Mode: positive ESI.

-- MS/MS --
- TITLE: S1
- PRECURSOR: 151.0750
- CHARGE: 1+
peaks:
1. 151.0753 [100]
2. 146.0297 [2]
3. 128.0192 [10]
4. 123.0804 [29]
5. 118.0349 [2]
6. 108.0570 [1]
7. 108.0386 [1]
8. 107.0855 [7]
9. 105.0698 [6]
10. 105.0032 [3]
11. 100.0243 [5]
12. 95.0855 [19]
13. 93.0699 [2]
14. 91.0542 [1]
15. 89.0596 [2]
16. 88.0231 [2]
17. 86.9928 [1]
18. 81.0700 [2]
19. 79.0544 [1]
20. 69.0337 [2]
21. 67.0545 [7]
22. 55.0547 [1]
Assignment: Composition C9H11O2+; not identified further. Confidence 0.96. It comes off at 254 s.
Peaks:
  m/z 151.0753 C9H11O2+ (precursor)
  m/z 123.0804 C8H11O+ (loss of CO)
  m/z 107.0855 C8H11+ (loss of CO2)
  m/z 105.0698 C8H9+ (loss of CH2O2)
  m/z 95.0855 C7H11+ (loss of C2O2)
  m/z 93.0699 C7H9+ (loss of C2H2O2)
  m/z 91.0542 C7H7+ (loss of C2H4O2)
  m/z 81.0700 C6H9+ (loss of C3H2O2)
  m/z 79.0544 C6H7+ (loss of C3H4O2)
  m/z 69.0337 C4H5O+ (loss of C5H6O)
  m/z 67.0545 C5H7+ (loss of C4H4O2)
  m/z 55.0547 C4H7+ (loss of C5H4O2)

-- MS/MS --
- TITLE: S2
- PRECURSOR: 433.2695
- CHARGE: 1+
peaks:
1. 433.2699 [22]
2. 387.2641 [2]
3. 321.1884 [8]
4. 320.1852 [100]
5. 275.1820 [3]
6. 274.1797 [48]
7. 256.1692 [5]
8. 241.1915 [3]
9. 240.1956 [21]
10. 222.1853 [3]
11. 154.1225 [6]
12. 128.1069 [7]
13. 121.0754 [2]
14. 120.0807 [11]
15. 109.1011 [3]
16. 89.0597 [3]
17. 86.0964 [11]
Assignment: C24H37N2O5+; most likely C24H36N2O5 as [M+H]+. No structure assigned. Likely class: Carboxylic acids and derivatives. Confidence 0.83. It comes off at 258 s.
Peaks:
  m/z 433.2699 C24H37N2O5+ (precursor)
  m/z 320.1852 C18H26NO4+
  m/z 274.1797 C17H24NO2+
  m/z 256.1692 C17H22NO+
  m/z 240.1956 C14H26NO2+
  m/z 154.1225 C9H16NO+
  m/z 128.1069 C7H14NO+
  m/z 120.0807 C8H10N+
  m/z 86.0964 C5H12N+

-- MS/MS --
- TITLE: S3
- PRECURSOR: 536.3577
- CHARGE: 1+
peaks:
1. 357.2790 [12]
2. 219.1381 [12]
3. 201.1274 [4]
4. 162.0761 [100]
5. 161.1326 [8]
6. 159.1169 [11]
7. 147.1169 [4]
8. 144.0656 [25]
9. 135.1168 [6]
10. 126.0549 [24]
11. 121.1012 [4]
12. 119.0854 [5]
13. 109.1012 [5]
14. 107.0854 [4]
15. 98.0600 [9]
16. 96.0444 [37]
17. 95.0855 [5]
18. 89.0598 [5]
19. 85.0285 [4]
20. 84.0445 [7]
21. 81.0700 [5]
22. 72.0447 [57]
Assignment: Composition C30H50NO7+; not identified further. Confidence 0.96. It comes off at 289 s.
Ranked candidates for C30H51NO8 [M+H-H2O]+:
  CC(CCC(=O)O)C1CCC2C3C(O)CC4CC(NC(C=O)C(O)C(O)C(O)CO)CCC4(C)C3CCC12C (16%)
  not listed (84%)
Peaks:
  m/z 357.2790 C24H37O2+
  m/z 219.1381 C14H19O2+
  m/z 201.1274 C14H17O+
  m/z 162.0761 C6H12NO4+
  m/z 161.1326 C12H17+
  m/z 159.1169 C12H15+
  m/z 147.1169 C11H15+
  m/z 144.0656 C6H10NO3+
  m/z 135.1168 C10H15+
  m/z 126.0549 C6H8NO2+
  m/z 121.1012 C9H13+
  m/z 119.0854 C9H11+
  m/z 109.1012 C8H13+
  m/z 98.0600 C5H8NO+
  m/z 96.0444 C5H6NO+
  m/z 95.0855 C7H11+
  m/z 85.0285 C4H5O2+
  m/z 84.0445 C4H6NO+
  m/z 81.0700 C6H9+
  m/z 72.0447 C3H6NO+

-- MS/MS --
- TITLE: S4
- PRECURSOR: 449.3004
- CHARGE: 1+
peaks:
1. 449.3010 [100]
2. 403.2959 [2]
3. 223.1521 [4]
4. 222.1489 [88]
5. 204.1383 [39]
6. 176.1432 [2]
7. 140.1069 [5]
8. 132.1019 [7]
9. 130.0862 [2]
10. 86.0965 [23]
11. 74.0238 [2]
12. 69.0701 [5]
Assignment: Best ion formula, uncertain: C25H41N2O5+. Confidence 0.51. It comes off at 244 s.
Peaks:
  m/z 449.3010 C25H41N2O5+ (precursor)
  m/z 222.1489 C13H20NO2+
  m/z 204.1383 C13H18NO+
  m/z 140.1069 C8H14NO+
  m/z 132.1019 C6H14NO2+
  m/z 86.0965 C5H12N+
  m/z 69.0701 C5H9+

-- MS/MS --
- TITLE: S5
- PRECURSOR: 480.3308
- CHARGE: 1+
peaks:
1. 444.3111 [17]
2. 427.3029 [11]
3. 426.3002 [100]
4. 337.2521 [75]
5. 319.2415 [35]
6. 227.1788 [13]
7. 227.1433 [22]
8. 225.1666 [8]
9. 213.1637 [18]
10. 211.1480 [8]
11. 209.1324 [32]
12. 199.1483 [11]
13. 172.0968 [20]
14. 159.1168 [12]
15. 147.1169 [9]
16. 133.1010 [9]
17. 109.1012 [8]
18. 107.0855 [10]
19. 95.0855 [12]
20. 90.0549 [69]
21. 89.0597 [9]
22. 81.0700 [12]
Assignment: Ala-CA, CC(NC(=O)CCC(C)C1CCC2C3C(O)CC4CC(O)CCC4(C)C3CC(O)C12C)C(=O)O or a close isomer (C27H45NO6, [M+H]+). Likely class: Steroids and steroid derivatives. Confidence 0.94. It comes off at 280 s.
Ranked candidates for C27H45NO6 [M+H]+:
  Ala-CA, CC(NC(=O)CCC(C)C1CCC2C3C(O)CC4CC(O)CCC4(C)C3CC(O)C12C)C(=O)O (18%)
  CC(CCC(=O)NCCC(=O)O)C1CCC2C3C(O)CC4CC(O)CCC4(C)C3CC(O)C12C (3%)
  not listed (79%)
Peaks:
  m/z 444.3111 C27H42NO4+ (loss of 2 H2O)
  m/z 426.3002 C27H40NO3+ (loss of 3 H2O)
  m/z 337.2521 C24H33O+
  m/z 319.2415 C24H31+
  m/z 227.1788 C17H23+
  m/z 227.1433 C16H19O+
  m/z 213.1637 C16H21+
  m/z 211.1480 C16H19+
  m/z 209.1324 C16H17+
  m/z 199.1483 C15H19+
  m/z 172.0968 C8H14NO3+
  m/z 159.1168 C12H15+
  m/z 147.1169 C11H15+
  m/z 109.1012 C8H13+
  m/z 107.0855 C8H11+
  m/z 95.0855 C7H11+
  m/z 90.0549 C3H8NO2+
  m/z 81.0700 C6H9+

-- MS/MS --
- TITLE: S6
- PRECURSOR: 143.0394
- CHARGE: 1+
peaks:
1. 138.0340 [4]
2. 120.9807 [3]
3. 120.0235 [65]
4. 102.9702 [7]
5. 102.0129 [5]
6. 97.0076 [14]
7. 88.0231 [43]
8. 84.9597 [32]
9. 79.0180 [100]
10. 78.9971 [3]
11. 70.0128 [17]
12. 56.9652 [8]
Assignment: Unknown. It comes off at 253 s.

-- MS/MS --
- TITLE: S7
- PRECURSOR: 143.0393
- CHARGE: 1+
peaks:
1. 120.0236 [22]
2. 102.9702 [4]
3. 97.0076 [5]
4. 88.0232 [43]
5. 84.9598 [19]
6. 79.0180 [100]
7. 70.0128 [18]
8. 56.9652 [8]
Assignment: No confident match or formula. It comes off at 289 s.

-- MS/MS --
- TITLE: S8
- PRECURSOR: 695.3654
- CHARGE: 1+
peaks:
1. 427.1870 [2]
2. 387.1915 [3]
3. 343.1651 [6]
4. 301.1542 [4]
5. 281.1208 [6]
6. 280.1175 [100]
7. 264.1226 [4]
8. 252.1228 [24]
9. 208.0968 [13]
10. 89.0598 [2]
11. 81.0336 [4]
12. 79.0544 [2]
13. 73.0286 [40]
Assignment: Unknown. It comes off at 272 s.

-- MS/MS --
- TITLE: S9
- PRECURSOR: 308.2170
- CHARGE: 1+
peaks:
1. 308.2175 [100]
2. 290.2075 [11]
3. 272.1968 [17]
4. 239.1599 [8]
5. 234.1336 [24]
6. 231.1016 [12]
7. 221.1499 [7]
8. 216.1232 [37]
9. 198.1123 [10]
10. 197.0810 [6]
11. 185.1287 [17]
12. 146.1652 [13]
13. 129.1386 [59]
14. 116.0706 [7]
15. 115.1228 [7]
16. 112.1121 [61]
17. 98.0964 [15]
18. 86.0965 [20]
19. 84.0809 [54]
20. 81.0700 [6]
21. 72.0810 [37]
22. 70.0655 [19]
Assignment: C13H30N3O5+; most likely C13H29N3O5 as [M+H]+. No structure assigned. Likely class: Organooxygen compounds. Confidence 0.92. It comes off at 264 s.
Peaks:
  m/z 308.2175 C13H30N3O5+ (precursor)
  m/z 290.2075 C13H28N3O4+ (loss of H2O)
  m/z 272.1968 C13H26N3O3+ (loss of 2 H2O)
  m/z 239.1599 C9H23N2O5+ (loss of C4H7N)
  m/z 234.1336 C10H20NO5+ (loss of C3H10N2)
  m/z 221.1499 C9H21N2O4+ (loss of C4H9NO)
  m/z 216.1232 C10H18NO4+ (loss of C3H12N2O)
  m/z 198.1123 C10H16NO3+
  m/z 146.1652 C7H20N3+
  m/z 129.1386 C7H17N2+
  m/z 116.0706 C5H10NO2+
  m/z 115.1228 C6H15N2+
  m/z 112.1121 C7H14N+
  m/z 98.0964 C6H12N+
  m/z 86.0965 C5H12N+
  m/z 84.0809 C5H10N+
  m/z 81.0700 C6H9+
  m/z 72.0810 C4H10N+
  m/z 70.0655 C4H8N+

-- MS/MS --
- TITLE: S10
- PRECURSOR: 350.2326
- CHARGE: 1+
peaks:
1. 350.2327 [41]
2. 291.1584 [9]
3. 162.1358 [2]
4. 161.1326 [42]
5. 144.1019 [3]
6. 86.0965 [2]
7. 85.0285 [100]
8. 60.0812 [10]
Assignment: Composition C20H32NO4+; not identified further. Confidence 1.00. It comes off at 286 s.
Peaks:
  m/z 350.2327 C20H32NO4+ (precursor)
  m/z 291.1584 C17H23O4+ (loss of C3H9N)
  m/z 161.1326 C12H17+
  m/z 85.0285 C4H5O2+
  m/z 60.0812 C3H10N+

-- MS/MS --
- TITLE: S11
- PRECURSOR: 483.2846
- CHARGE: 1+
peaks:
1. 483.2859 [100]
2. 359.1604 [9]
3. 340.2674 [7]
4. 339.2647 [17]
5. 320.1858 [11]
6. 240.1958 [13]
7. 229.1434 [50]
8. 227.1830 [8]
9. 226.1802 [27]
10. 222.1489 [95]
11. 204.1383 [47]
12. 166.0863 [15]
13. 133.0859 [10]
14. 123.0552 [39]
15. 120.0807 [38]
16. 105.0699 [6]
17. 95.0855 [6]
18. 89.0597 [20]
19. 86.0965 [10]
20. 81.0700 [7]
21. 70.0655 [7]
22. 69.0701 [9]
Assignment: Composition C28H39N2O5+; not identified further. Confidence 0.97. It comes off at 253 s.
Peaks:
  m/z 483.2859 C28H39N2O5+ (precursor)
  m/z 359.1604 C19H23N2O5+
  m/z 320.1858 C18H26NO4+
  m/z 240.1958 C14H26NO2+
  m/z 229.1434 C12H21O4+
  m/z 226.1802 C13H24NO2+
  m/z 222.1489 C13H20NO2+
  m/z 204.1383 C13H18NO+
  m/z 166.0863 C9H12NO2+
  m/z 123.0552 C6H7N2O+
  m/z 120.0807 C8H10N+
  m/z 105.0699 C8H9+
  m/z 95.0855 C7H11+
  m/z 86.0965 C5H12N+
  m/z 81.0700 C6H9+
  m/z 70.0655 C4H8N+
  m/z 69.0701 C5H9+

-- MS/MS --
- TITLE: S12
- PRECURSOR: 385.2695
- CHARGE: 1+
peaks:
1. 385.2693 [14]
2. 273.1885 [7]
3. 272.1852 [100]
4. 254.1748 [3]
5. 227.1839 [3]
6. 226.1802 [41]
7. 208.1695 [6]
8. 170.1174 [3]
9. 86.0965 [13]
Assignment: Best ion formula, uncertain: C20H37N2O5+. Confidence 0.51. It comes off at 238 s.
Peaks:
  m/z 385.2693 C20H37N2O5+ (precursor)
  m/z 272.1852 C14H26NO4+
  m/z 226.1802 C13H24NO2+
  m/z 208.1695 C13H22NO+
  m/z 86.0965 C5H12N+

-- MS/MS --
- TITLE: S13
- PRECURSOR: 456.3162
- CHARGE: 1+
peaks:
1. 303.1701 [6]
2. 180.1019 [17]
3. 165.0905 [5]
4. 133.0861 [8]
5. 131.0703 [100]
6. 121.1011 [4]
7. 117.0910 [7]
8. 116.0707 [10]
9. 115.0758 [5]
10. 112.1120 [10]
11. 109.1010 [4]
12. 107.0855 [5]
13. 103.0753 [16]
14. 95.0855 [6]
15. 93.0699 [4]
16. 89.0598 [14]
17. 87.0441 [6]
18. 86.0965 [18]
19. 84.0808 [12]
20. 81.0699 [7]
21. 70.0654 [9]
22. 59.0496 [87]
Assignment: C21H46NO9+; most likely C21H42O9 as [M+NH4]+. No structure assigned. Confidence 0.92. It comes off at 255 s.
Ranked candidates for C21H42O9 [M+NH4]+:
  CC(O)COC(C)COC(C)COC(C)COC(C)COC(C)COC(C)C(=O)O (in silico) (12%)
  not listed (88%)
Peaks:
  m/z 180.1019 C10H14NO2+
  m/z 165.0905 C10H13O2+
  m/z 131.0703 C6H11O3+
  m/z 121.1011 C9H13+
  m/z 117.0910 C6H13O2+
  m/z 115.0758 C6H11O2+
  m/z 109.1010 C8H13+
  m/z 107.0855 C8H11+
  m/z 103.0753 C5H11O2+
  m/z 95.0855 C7H11+
  m/z 93.0699 C7H9+
  m/z 89.0598 C4H9O2+
  m/z 87.0441 C4H7O2+
  m/z 81.0699 C6H9+
  m/z 59.0496 C3H7O+

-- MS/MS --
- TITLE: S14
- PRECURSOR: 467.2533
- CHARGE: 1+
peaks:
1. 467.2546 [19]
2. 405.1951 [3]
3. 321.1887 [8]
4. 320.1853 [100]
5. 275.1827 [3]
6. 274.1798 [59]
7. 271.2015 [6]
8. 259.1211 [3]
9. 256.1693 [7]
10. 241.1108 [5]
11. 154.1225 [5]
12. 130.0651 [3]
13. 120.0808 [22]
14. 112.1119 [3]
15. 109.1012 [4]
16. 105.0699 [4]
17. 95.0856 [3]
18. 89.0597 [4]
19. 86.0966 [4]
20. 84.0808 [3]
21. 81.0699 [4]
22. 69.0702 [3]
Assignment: Composition C27H35N2O5+; not identified further. Confidence 0.95. It comes off at 287 s.
Peaks:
  m/z 467.2546 C27H35N2O5+ (precursor)
  m/z 320.1853 C18H26NO4+
  m/z 274.1798 C17H24NO2+
  m/z 271.2015 C14H27N2O3+
  m/z 256.1693 C17H22NO+
  m/z 154.1225 C9H16NO+
  m/z 120.0808 C8H10N+
  m/z 109.1012 C8H13+

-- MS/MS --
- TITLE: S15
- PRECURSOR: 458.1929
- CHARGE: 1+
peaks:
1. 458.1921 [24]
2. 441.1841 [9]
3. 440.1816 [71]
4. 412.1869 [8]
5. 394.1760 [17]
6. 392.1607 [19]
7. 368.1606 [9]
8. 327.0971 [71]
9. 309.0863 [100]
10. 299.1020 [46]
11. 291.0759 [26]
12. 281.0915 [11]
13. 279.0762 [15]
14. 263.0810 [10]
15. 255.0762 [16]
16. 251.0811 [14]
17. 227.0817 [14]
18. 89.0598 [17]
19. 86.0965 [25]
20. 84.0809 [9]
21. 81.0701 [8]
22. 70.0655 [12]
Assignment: C23H28N3O7+; most likely C23H27N3O7 as [M+H]+. No structure assigned. Confidence 0.96. It comes off at 263 s.
Peaks:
  m/z 458.1921 C23H28N3O7+ (precursor)
  m/z 440.1816 C23H26N3O6+ (loss of H2O)
  m/z 412.1869 C22H26N3O5+ (loss of CH2O2)
  m/z 394.1760 C22H24N3O4+ (loss of CH2O2 + H2O)
  m/z 392.1607 C22H22N3O4+ (loss of CH6O3)
  m/z 368.1606 C20H22N3O4+ (loss of C3H6O3)
  m/z 327.0971 C17H15N2O5+
  m/z 309.0863 C17H13N2O4+
  m/z 299.1020 C16H15N2O4+
  m/z 281.0915 C16H13N2O3+
  m/z 279.0762 C16H11N2O3+
  m/z 263.0810 C16H11N2O2+
  m/z 255.0762 C14H11N2O3+
  m/z 251.0811 C15H11N2O2+
  m/z 227.0817 C13H11N2O2+
  m/z 89.0598 C4H9O2+
  m/z 86.0965 C5H12N+
  m/z 84.0809 C5H10N+
  m/z 81.0701 C6H9+
  m/z 70.0655 C4H8N+

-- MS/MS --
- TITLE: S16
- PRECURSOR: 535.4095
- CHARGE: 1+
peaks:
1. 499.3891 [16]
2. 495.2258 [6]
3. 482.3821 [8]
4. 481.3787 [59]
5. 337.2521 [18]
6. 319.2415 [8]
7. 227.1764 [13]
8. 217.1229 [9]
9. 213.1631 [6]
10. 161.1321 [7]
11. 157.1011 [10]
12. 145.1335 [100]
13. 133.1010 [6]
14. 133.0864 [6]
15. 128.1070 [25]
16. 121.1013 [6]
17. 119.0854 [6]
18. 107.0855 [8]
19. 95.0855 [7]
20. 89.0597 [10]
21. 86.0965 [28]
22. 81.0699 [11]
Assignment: C31H55N2O5+; most likely C31H54N2O5 as [M+H]+. No structure assigned. Likely class: Steroids and steroid derivatives. Confidence 0.81. It comes off at 281 s.
Peaks:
  m/z 499.3891 C31H51N2O3+ (loss of 2 H2O)
  m/z 481.3787 C31H49N2O2+ (loss of 3 H2O)
  m/z 217.1229 C14H17O2+
  m/z 213.1631 C16H21+
  m/z 161.1321 C12H17+
  m/z 157.1011 C12H13+
  m/z 145.1335 C7H17N2O+
  m/z 128.1070 C7H14NO+
  m/z 121.1013 C9H13+
  m/z 119.0854 C9H11+
  m/z 107.0855 C8H11+
  m/z 95.0855 C7H11+
  m/z 86.0965 C5H12N+
  m/z 81.0699 C6H9+

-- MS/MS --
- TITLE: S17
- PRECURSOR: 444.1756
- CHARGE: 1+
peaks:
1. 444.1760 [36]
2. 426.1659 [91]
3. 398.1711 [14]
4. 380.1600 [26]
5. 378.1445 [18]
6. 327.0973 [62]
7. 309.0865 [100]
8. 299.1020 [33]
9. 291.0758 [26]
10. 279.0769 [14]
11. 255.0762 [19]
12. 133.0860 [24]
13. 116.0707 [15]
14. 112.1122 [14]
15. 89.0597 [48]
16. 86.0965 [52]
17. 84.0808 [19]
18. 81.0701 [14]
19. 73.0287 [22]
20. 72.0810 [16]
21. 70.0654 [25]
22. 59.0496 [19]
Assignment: C22H26N3O7+; most likely C22H25N3O7 as [M+H]+. No structure assigned. Confidence 0.96. It comes off at 248 s.
Peaks:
  m/z 444.1760 C22H26N3O7+ (precursor)
  m/z 426.1659 C22H24N3O6+ (loss of H2O)
  m/z 398.1711 C21H24N3O5+ (loss of CH2O2)
  m/z 380.1600 C21H22N3O4+ (loss of CH2O2 + H2O)
  m/z 378.1445 C21H20N3O4+ (loss of CH6O3)
  m/z 327.0973 C17H15N2O5+
  m/z 309.0865 C17H13N2O4+
  m/z 299.1020 C16H15N2O4+
  m/z 279.0769 C16H11N2O3+
  m/z 255.0762 C14H11N2O3+
  m/z 116.0707 C5H10NO2+
  m/z 112.1122 C7H14N+
  m/z 89.0597 C4H9O2+
  m/z 86.0965 C5H12N+
  m/z 84.0808 C5H10N+
  m/z 81.0701 C6H9+
  m/z 73.0287 C3H5O2+
  m/z 72.0810 C4H10N+
  m/z 70.0654 C4H8N+
  m/z 59.0496 C3H7O+

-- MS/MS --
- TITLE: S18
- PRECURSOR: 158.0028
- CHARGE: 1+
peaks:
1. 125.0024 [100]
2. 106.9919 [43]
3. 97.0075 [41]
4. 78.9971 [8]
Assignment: Unknown. It comes off at 242 s.

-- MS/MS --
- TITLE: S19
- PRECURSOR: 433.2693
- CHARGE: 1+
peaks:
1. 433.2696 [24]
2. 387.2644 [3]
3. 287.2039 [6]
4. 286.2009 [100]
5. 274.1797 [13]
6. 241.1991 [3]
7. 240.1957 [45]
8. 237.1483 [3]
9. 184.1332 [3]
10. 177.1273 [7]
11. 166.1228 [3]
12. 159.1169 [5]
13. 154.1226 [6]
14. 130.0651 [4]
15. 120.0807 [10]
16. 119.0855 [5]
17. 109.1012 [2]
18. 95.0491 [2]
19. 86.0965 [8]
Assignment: Composition C24H37N2O5+; not identified further. Likely class: Carboxylic acids and derivatives. Confidence 0.91. It comes off at 289 s.
Peaks:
  m/z 433.2696 C24H37N2O5+ (precursor)
  m/z 286.2009 C15H28NO4+
  m/z 274.1797 C17H24NO2+
  m/z 240.1957 C14H26NO2+
  m/z 177.1273 C12H17O+
  m/z 159.1169 C12H15+
  m/z 154.1226 C9H16NO+
  m/z 120.0807 C8H10N+
  m/z 119.0855 C9H11+
  m/z 86.0965 C5H12N+

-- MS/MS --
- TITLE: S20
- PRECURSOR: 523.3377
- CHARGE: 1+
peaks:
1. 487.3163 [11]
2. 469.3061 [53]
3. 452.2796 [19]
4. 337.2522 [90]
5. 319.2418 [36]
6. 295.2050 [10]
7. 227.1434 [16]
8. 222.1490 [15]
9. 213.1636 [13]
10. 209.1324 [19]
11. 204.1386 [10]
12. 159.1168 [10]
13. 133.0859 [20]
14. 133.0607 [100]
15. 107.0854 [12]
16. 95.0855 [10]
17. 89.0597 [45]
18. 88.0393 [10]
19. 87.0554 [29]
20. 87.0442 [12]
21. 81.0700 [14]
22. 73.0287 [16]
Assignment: [M+H]+ of C28H46N2O7. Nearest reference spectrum Asn-CA, CC(CCC(=O)NC(CC(N)=O)C(=O)O)C1CCC2C3C(O)CC4CC(O)CCC4(C)C3CC(O)C12C; the fit is partial, so an isomer is as likely. It comes off at 256 s.
Peaks:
  m/z 487.3163 C28H43N2O5+ (loss of 2 H2O)
  m/z 469.3061 C28H41N2O4+ (loss of 3 H2O)
  m/z 452.2796 C28H38NO4+ (loss of H9NO3)
  m/z 227.1434 C16H19O+
  m/z 213.1636 C16H21+
  m/z 209.1324 C16H17+
  m/z 159.1168 C12H15+
  m/z 133.0607 C4H9N2O3+
  m/z 107.0854 C8H11+
  m/z 95.0855 C7H11+
  m/z 88.0393 C3H6NO2+
  m/z 87.0554 C3H7N2O+
  m/z 81.0700 C6H9+

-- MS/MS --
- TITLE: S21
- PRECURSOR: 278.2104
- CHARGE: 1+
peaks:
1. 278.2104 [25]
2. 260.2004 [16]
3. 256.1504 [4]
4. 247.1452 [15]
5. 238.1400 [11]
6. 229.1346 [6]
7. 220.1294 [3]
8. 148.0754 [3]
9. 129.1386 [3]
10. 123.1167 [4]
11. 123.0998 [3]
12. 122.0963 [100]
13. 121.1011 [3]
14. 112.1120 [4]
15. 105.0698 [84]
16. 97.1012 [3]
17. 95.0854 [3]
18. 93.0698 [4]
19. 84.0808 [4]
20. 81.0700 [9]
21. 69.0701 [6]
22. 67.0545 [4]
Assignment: C17H28NO2+; most likely C17H27NO2 as [M+H]+. No structure assigned. Likely class: Fatty Acyls. Confidence 0.93. It comes off at 269 s.
Peaks:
  m/z 278.2104 C17H28NO2+ (precursor)
  m/z 260.2004 C17H26NO+ (loss of H2O)
  m/z 123.1167 C9H15+
  m/z 122.0963 C8H12N+
  m/z 105.0698 C8H9+
  m/z 81.0700 C6H9+
  m/z 69.0701 C5H9+

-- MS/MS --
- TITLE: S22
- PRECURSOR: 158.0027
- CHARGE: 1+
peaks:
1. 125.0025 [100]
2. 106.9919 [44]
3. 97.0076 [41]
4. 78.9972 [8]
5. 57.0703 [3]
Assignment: No annotation. It comes off at 286 s.

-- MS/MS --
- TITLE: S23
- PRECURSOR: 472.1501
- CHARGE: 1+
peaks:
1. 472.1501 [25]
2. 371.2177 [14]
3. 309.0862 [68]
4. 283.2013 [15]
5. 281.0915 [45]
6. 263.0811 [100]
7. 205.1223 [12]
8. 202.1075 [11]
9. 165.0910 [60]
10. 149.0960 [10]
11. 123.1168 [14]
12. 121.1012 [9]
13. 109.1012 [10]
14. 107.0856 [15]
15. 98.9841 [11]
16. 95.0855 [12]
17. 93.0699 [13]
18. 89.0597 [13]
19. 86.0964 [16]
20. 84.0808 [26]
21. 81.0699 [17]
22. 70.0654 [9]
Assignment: C26H22N3O6+; most likely C26H21N3O6 as [M+H]+. No structure assigned. Confidence 0.94. It comes off at 274 s.
Ranked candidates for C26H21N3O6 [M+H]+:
  O=C(NC(Cc1ccc(O)cc1)C(=O)O)c1cc2c([nH]c3ccccc32)c(-c2ccc(CO)o2)n1 (in silico) (20%)
  not listed (80%)
Peaks:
  m/z 472.1501 C26H22N3O6+ (precursor)
  m/z 309.0862 C17H13N2O4+
  m/z 281.0915 C16H13N2O3+
  m/z 263.0811 C16H11N2O2+
  m/z 165.0910 C10H13O2+
  m/z 149.0960 C10H13O+
  m/z 121.1012 C9H13+
  m/z 109.1012 C8H13+
  m/z 107.0856 C8H11+
  m/z 95.0855 C7H11+
  m/z 93.0699 C7H9+
  m/z 84.0808 C5H10N+
  m/z 81.0699 C6H9+
  m/z 70.0654 C4H8N+

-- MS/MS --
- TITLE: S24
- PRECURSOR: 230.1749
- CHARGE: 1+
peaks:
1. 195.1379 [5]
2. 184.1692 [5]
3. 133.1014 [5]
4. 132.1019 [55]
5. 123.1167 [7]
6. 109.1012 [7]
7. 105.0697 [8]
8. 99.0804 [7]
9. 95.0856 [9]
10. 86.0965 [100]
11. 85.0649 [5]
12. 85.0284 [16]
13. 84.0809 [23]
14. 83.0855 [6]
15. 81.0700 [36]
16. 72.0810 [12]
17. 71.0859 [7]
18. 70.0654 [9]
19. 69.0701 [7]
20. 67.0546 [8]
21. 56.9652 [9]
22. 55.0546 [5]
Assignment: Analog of Leu-C9:0 (CCCCCCCCC(=O)NC(CC(C)C)C(=O)O); mass difference -42.0470, -C3H6. Ion C12H24NO3+, neutral C12H23NO3. Treat the relationship as a lead only. It comes off at 260 s.
Peaks:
  m/z 184.1692 C11H22NO+ (loss of CH2O2)
  m/z 132.1019 C6H14NO2+ (loss of C6H10O)
  m/z 123.1167 C9H15+
  m/z 109.1012 C8H13+
  m/z 105.0697 C8H9+
  m/z 99.0804 C6H11O+
  m/z 95.0856 C7H11+
  m/z 86.0965 C5H12N+
  m/z 85.0649 C5H9O+
  m/z 83.0855 C6H11+
  m/z 81.0700 C6H9+
  m/z 69.0701 C5H9+
  m/z 67.0546 C5H7+
  m/z 55.0546 C4H7+

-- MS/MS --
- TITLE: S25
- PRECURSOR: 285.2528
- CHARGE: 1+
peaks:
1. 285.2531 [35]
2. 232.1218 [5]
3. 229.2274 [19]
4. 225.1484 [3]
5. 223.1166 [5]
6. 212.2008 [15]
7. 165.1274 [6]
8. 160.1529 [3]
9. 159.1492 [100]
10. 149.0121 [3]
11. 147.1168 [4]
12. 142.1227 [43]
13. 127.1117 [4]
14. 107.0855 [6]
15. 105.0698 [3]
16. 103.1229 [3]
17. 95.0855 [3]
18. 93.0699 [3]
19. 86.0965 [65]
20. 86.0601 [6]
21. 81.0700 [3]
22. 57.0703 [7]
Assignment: C16H33N2O2+; most likely C16H32N2O2 as [M+H]+. No structure assigned. Likely class: Carboxylic acids and derivatives. Confidence 0.99. It comes off at 279 s.
Ranked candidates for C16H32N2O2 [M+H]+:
  CCCCCCCC(=O)NCCCCCNC(=O)CC (in silico) (12%)
  not listed (88%)
Peaks:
  m/z 285.2531 C16H33N2O2+ (precursor)
  m/z 229.2274 C13H29N2O+ (loss of C3H4O)
  m/z 212.2008 C13H26NO+ (loss of C3H7NO)
  m/z 159.1492 C8H19N2O+
  m/z 142.1227 C8H16NO+
  m/z 107.0855 C8H11+
  m/z 86.0965 C5H12N+
  m/z 86.0601 C4H8NO+
  m/z 57.0703 C4H9+

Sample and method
Organism or sample type: Homo sapiens
Acquired on: Q Exactive
Study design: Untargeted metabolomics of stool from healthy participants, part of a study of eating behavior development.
Material: stool
Clinical group: healthy
Extract: ethanol-water (9:1)
Method: C18 RP-UHPLC, Q Exactive, positive mode
Dataset: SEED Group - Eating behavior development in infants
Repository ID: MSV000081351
